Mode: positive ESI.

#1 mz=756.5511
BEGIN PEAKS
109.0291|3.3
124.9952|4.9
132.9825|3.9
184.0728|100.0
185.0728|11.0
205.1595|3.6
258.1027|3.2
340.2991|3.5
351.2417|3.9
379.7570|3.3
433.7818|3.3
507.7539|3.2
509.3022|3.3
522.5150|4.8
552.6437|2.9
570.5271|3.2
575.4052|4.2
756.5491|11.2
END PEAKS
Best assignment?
Fragments are those of a phosphatidylcholine. Mass fits PC 34:3, C42H78NO8P, as [M+H]+. Retention 11.9 min.
Assigned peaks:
- 575.4052: C31H60O7P+
- 756.5491: C42H79NO8P+ (precursor)

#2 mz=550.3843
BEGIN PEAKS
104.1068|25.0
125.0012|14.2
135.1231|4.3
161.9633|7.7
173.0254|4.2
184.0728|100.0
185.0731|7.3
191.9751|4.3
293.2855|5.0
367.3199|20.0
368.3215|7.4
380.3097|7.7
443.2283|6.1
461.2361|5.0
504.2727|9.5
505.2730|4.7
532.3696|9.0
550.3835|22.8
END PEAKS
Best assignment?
[M+H]+ of LPC 20:1, C28H56NO7P (rule-based lipid annotation). Retention 7.8 min.
Assigned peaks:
- 104.1068: C5H14NO+
- 293.2855: C20H37O+
- 367.3199: C23H43O3+
- 550.3835: C28H57NO7P+ (precursor)

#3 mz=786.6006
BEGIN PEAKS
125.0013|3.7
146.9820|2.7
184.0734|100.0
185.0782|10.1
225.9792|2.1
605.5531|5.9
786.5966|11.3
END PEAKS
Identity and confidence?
The ion is C44H85NO8P+. Retention 11.2 min.

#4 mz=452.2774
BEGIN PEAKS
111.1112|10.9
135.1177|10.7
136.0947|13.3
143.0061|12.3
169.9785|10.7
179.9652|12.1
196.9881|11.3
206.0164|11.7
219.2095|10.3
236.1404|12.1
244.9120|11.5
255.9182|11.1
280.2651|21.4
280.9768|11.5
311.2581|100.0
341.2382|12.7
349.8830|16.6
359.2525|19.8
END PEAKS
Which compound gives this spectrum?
Lipid: LPE 16:1 (C21H42NO7P, [M+H]+). Retention 6.2 min.
Assigned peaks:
- 135.1177: C10H15+
- 219.2095: C16H27+
- 236.1404: C10H23NO3P+
- 280.2651: C18H34NO+
- 311.2581: C19H35O3+

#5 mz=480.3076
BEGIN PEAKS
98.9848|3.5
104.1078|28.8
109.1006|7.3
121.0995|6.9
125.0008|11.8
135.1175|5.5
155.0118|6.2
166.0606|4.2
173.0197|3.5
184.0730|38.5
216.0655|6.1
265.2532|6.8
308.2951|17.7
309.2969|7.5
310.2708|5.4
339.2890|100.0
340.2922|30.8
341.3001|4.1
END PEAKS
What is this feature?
The ion is C23H47NO7P+. Likely class: Glycerophospholipids. Retention 6.9 min.
Assigned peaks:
- 104.1078: C5H14NO+
- 109.1006: C8H13+
- 121.0995: C9H13+
- 125.0008: C2H6O4P+
- 135.1175: C10H15+
- 265.2532: C18H33O+
- 308.2951: C20H38NO+
- 310.2708: C19H36NO2+
- 339.2890: C21H39O3+

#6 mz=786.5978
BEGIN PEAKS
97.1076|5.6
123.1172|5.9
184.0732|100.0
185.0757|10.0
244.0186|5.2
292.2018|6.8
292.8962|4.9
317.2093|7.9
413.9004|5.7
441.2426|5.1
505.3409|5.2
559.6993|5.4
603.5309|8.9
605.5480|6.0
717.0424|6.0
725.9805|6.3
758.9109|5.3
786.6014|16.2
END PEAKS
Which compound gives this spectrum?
PC 36:2, C44H84NO8P, [M+H]+; phosphatidylcholine by its class-specific fragments. Retention 9.6 min.
Assigned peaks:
- 123.1172: C9H15+
- 292.2018: C14H31NO3P+
- 317.2093: C20H29O3+
- 603.5309: C39H71O4+
- 605.5480: C39H73O4+
- 786.6014: C44H85NO8P+ (precursor)

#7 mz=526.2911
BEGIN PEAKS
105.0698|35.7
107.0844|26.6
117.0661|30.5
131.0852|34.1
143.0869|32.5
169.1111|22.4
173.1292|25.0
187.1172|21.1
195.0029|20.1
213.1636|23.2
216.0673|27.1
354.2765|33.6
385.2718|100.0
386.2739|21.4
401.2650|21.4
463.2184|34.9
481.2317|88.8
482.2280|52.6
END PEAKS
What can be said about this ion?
Fragments are those of a lysophosphatidylethanolamine. Mass fits LPE 22:6, C27H44NO7P, as [M+H]+. Retention 6.6 min.
Assigned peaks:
- 105.0698: C8H9+
- 107.0844: C8H11+
- 131.0852: C10H11+
- 213.1636: C16H21+
- 385.2718: C25H37O3+
- 481.2317: C25H38O7P+
- 482.2280: C24H37NO7P+

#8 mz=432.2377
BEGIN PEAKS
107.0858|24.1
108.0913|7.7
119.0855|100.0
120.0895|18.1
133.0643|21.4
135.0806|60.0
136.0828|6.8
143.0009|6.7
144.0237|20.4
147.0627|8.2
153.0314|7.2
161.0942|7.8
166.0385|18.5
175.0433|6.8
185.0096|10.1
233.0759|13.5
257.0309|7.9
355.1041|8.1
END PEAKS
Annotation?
The ion is C24H34NO6+. Retention 5.9 min.
Assigned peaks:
- 107.0858: C8H11+
- 119.0855: C9H11+
- 133.0643: C9H9O+
- 135.0806: C9H11O+

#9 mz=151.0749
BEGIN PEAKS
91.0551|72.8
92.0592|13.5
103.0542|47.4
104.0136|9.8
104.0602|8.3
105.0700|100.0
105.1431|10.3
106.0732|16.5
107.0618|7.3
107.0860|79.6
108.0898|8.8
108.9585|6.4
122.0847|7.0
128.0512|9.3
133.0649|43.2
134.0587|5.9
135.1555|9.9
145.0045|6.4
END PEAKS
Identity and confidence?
Likely formula C9H10O2 ([M+H]+, ion C9H11O2+). Retention 4.1 min.
Candidates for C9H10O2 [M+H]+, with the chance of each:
- 3,5-dimethylbenzoic acid, Cc1cc(C)cc(C(=O)O)c1, p=0.12
- 3,4-Dimethylbenzoic acid, Cc1ccc(C(=O)O)cc1C, p=0.05
- 2,4-dimethylbenzoic acid, Cc1ccc(C(=O)O)c(C)c1, p=0.04
- something else, p=0.79
Assigned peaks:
- 91.0551: C7H7+
- 103.0542: C8H7+
- 105.0700: C8H9+
- 107.0860: C8H11+
- 133.0649: C9H9O+

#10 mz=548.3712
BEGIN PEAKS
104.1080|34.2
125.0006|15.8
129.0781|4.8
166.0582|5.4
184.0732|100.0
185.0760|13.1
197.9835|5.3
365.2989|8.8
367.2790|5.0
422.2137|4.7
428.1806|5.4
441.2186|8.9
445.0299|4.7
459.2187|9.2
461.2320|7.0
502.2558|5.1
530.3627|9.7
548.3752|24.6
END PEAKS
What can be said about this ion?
lysophosphatidylcholine; LPC 20:2; C28H54NO7P; [M+H]+. Retention 7.3 min.
Assigned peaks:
- 104.1080: C5H14NO+
- 125.0006: C2H6O4P+
- 530.3627: C28H53NO6P+
- 548.3752: C28H55NO7P+ (precursor)

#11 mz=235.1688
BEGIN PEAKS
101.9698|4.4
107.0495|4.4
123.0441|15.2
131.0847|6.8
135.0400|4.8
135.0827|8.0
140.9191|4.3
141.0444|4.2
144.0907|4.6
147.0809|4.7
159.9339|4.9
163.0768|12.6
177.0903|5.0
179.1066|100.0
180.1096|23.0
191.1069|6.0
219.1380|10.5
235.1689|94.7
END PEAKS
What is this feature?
Likely formula C15H22O2 ([M+H]+, ion C15H23O2+). Retention 6.9 min.
Assigned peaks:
- 107.0495: C7H7O+
- 123.0441: C7H7O2+
- 131.0847: C10H11+
- 147.0809: C10H11O+
- 177.0903: C11H13O2+
- 179.1066: C11H15O2+
- 191.1069: C12H15O2+
- 219.1380: C14H19O2+
- 235.1689: C15H23O2+ (precursor)

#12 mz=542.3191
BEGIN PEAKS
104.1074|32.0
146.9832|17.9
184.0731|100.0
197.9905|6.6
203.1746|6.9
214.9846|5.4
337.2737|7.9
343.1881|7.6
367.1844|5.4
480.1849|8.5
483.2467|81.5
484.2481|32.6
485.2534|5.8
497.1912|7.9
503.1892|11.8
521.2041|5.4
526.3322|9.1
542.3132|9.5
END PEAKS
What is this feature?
The ion is C26H50NNaO7P+. Likely class: Glycerophospholipids. Retention 6.6 min.
Assigned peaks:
- 104.1074: C5H14NO+
- 146.9832: C4H4O4P+
- 197.9905: C5H6NNaO4P+
- 337.2737: C21H37O3+
- 343.1881: C14H32O7P+
- 483.2467: C23H41NaO7P+

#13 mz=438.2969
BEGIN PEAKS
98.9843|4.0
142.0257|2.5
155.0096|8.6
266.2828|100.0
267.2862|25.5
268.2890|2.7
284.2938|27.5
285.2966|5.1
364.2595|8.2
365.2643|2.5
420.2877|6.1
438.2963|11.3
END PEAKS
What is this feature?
C21H44NO6P, [M+H]+: LPE O-16:1 or an isomer (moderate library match). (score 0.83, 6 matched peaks). Retention 7.0 min.
Assigned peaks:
- 98.9843: H4O4P+
- 142.0257: C2H9NO4P+
- 155.0096: C3H8O5P+
- 266.2828: C18H36N+
- 284.2938: C18H38NO+
- 364.2595: C18H39NO4P+
- 420.2877: C21H43NO5P+
- 438.2963: C21H45NO6P+ (precursor)

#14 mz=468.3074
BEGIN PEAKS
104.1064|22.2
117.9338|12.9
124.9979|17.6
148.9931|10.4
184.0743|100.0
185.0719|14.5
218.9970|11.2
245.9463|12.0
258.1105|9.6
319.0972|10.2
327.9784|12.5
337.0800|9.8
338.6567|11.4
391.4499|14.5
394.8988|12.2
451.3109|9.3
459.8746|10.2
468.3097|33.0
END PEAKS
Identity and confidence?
[M+H]+ of LPC 14:0, C22H46NO7P (rule-based lipid annotation). Retention 5.9 min.
Assigned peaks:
- 104.1064: C5H14NO+
- 258.1105: C8H21NO6P+
- 468.3097: C22H47NO7P+ (precursor)

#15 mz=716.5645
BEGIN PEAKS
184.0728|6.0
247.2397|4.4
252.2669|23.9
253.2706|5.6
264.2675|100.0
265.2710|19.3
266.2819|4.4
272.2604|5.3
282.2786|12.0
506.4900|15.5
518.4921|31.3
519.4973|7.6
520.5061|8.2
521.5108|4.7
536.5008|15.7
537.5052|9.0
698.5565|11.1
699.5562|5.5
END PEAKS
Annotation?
Likely formula C40H77NO9 ([M+H]+, ion C40H78NO9+). Likely class: Sphingolipids. Retention 11.5 min.
Assigned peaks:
- 247.2397: C18H31+
- 252.2669: C17H34N+
- 264.2675: C18H34N+
- 266.2819: C18H36N+
- 282.2786: C18H36NO+
- 506.4900: C33H64NO2+
- 518.4921: C34H64NO2+
- 520.5061: C34H66NO2+
- 521.5108: C38H65+
- 536.5008: C34H66NO3+
- 537.5052: C38H65O+
- 698.5565: C40H76NO8+

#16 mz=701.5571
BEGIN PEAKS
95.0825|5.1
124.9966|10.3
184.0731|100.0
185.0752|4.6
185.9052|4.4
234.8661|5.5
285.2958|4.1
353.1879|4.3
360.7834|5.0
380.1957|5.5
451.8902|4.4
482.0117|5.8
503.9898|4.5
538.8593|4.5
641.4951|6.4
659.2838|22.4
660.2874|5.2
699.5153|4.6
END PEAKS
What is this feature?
Fragments are those of a sphingomyelin. Mass fits SM 34:2;O2, C39H77N2O6P, as [M+H]+. Retention 10.6 min.
Assigned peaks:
- 124.9966: C4HN2O3+
- 380.1957: C20H31NO4P+
- 641.4951: C36H70N2O5P+

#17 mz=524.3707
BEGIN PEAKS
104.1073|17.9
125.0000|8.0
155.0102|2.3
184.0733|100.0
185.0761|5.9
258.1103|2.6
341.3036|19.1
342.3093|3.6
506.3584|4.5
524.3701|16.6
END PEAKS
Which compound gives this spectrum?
[M+H]+ of LPC 18:0, C26H54NO7P (rule-based lipid annotation). Retention 7.6 min.
Assigned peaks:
- 104.1073: C5H14NO+
- 125.0000: C2H6O4P+
- 341.3036: C21H41O3+
- 506.3584: C26H53NO6P+
- 524.3701: C26H55NO7P+ (precursor)

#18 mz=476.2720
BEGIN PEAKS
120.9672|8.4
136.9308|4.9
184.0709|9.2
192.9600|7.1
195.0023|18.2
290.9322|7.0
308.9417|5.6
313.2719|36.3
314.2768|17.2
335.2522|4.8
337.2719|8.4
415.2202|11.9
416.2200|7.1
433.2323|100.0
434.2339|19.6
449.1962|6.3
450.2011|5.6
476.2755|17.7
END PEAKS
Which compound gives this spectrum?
Level 3: C21H44NO7P | [M+Na]+ | LPE 16:0 or isomer. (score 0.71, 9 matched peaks). Retention 6.7 min.
Assigned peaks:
- 120.9672: C2H2O4P+
- 195.0023: C3H9NaO6P+
- 313.2719: C19H37O3+
- 335.2522: C19H36NaO3+
- 415.2202: C19H37NaO6P+
- 433.2323: C19H39NaO7P+
- 476.2755: C21H44NNaO7P+ (precursor)

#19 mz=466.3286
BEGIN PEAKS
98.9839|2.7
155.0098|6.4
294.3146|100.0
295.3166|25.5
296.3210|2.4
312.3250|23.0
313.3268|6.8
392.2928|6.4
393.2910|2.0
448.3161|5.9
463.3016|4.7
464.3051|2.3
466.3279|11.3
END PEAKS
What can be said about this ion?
Likely formula C23H48NO6P ([M+H]+, ion C23H49NO6P+). Retention 7.8 min.
Candidates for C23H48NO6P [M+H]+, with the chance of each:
- CCCCCCCCC=CCCCCCCCCNCCOP(=O)(O)OCC(O)CO (in silico), p=0.09
- something else, p=0.91
Assigned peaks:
- 155.0098: C3H8O5P+
- 294.3146: C20H40N+
- 312.3250: C20H42NO+
- 392.2928: C20H43NO4P+
- 448.3161: C23H47NO5P+
- 466.3279: C23H49NO6P+ (precursor)

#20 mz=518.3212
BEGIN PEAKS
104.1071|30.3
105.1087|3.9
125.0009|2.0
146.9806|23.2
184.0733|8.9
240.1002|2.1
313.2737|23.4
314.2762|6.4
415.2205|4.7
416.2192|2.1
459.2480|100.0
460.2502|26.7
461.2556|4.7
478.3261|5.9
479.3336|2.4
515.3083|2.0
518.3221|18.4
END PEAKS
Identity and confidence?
[M+Na]+ of LPC 16:0, C24H50NO7P. Retention 6.7 min.
Assigned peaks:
- 104.1071: C5H14NO+
- 146.9806: C2H5NaO4P+
- 313.2737: C19H37O3+
- 415.2205: C19H37NaO6P+
- 459.2480: C21H41NaO7P+
- 518.3221: C24H50NNaO7P+ (precursor)

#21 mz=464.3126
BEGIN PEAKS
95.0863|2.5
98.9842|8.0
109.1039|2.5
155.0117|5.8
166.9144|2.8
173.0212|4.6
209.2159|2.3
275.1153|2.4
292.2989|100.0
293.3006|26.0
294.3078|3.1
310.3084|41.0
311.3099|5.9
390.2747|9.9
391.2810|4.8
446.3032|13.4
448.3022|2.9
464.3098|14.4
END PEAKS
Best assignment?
[M+H]+ of C23H46NO6P. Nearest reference: LPE O-18:2; the fit is partial. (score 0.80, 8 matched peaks). Retention 7.2 min.
Assigned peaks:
- 173.0212: C3H10O6P+
- 292.2989: C20H38N+
- 310.3084: C20H40NO+
- 390.2747: C20H41NO4P+
- 446.3032: C23H45NO5P+
- 464.3098: C23H47NO6P+ (precursor)

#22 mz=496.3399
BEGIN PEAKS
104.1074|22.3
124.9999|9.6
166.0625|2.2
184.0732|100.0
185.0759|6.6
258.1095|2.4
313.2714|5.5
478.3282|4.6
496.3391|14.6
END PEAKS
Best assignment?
LPC 16:0, C24H50NO7P, [M+H]+; lysophosphatidylcholine by its class-specific fragments. Retention 6.8 min.
Assigned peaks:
- 104.1074: C5H14NO+
- 124.9999: C2H6O4P+
- 313.2714: C19H37O3+
- 478.3282: C24H49NO6P+
- 496.3391: C24H51NO7P+ (precursor)

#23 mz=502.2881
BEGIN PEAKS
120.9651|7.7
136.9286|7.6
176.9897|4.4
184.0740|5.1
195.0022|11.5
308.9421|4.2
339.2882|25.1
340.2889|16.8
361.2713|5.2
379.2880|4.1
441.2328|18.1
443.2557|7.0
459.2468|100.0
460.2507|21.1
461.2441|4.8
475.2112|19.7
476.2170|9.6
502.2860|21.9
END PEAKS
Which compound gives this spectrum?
The ion is C23H46NNaO7P+. Retention 7.0 min.
Assigned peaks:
- 195.0022: C3H9NaO6P+
- 361.2713: C21H38NaO3+
- 441.2328: C21H39NaO6P+
- 459.2468: C21H41NaO7P+
- 502.2860: C23H46NNaO7P+ (precursor)

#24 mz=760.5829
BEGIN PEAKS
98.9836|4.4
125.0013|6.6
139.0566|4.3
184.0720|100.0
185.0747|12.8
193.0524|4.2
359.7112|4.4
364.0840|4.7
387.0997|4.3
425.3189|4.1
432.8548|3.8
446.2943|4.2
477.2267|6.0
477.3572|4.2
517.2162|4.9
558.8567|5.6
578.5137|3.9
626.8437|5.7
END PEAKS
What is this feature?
Fragments are those of a phosphatidylcholine. Mass fits PC 34:1, C42H82NO8P, as [M+H]+. Retention 8.6 min.
Assigned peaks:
- 98.9836: H4O4P+
- 425.3189: C25H46O3P+

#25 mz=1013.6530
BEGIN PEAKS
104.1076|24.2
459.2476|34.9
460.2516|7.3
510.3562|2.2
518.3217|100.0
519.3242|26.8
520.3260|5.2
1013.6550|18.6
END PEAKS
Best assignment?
The ion is C48H100N2NaO14P2+. Retention 6.8 min.
Assigned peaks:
- 104.1076: C5H14NO+
- 1013.6550: C48H100N2NaO14P2+ (precursor)

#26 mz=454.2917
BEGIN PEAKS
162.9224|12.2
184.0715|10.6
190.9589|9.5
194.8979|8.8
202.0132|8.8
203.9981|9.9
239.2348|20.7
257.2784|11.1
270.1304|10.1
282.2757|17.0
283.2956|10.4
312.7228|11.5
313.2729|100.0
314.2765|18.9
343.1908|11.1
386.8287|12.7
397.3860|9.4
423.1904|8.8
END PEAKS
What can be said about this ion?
The ion is C21H45NO7P+. Retention 6.6 min.
Assigned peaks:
- 239.2348: C16H31O+
- 313.2729: C19H37O3+

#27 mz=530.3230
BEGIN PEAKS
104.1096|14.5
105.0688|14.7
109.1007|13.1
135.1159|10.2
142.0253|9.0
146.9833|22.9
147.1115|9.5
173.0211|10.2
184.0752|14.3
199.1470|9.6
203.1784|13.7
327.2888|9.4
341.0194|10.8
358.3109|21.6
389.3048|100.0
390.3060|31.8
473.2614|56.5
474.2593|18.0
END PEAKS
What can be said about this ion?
The ion is C27H49NO7P+. Retention 7.2 min.
Assigned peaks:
- 105.0688: C8H9+
- 109.1007: C8H13+
- 135.1159: C10H15+
- 142.0253: C2H9NO4P+
- 146.9833: C4H4O4P+
- 173.0211: C3H10O6P+
- 199.1470: C15H19+
- 203.1784: C15H23+
- 327.2888: C20H39O3+
- 358.3109: C24H40NO+
- 389.3048: C25H41O3+
- 473.2614: C24H42O7P+
- 474.2593: C23H41NO7P+

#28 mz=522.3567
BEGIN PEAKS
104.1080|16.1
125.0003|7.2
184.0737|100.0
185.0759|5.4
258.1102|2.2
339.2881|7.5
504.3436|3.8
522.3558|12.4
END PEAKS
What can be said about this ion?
Fragments are those of a lysophosphatidylcholine. Mass fits LPC 18:1, C26H52NO7P, as [M+H]+. Double-bond position and branching are not determined. Retention 7.1 min.
Assigned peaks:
- 104.1080: C5H14NO+
- 125.0003: C2H6O4P+
- 339.2881: C21H39O3+
- 522.3558: C26H53NO7P+ (precursor)

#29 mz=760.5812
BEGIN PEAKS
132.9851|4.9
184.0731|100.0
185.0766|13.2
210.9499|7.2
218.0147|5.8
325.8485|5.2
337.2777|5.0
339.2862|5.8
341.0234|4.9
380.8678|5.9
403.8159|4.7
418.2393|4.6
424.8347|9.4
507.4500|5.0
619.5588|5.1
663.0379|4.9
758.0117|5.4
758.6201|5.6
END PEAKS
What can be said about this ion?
The ion is C42H83NO8P+. Retention 11.7 min.
Assigned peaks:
- 339.2862: C21H39O3+
- 507.4500: C29H64O4P+

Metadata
Source: Homo sapiens
Mass spectrometer: maXis
This injection: method: organic extract, maXis; material: gastrointestinal mucosal biopsy or stool
Data set: Human dataset
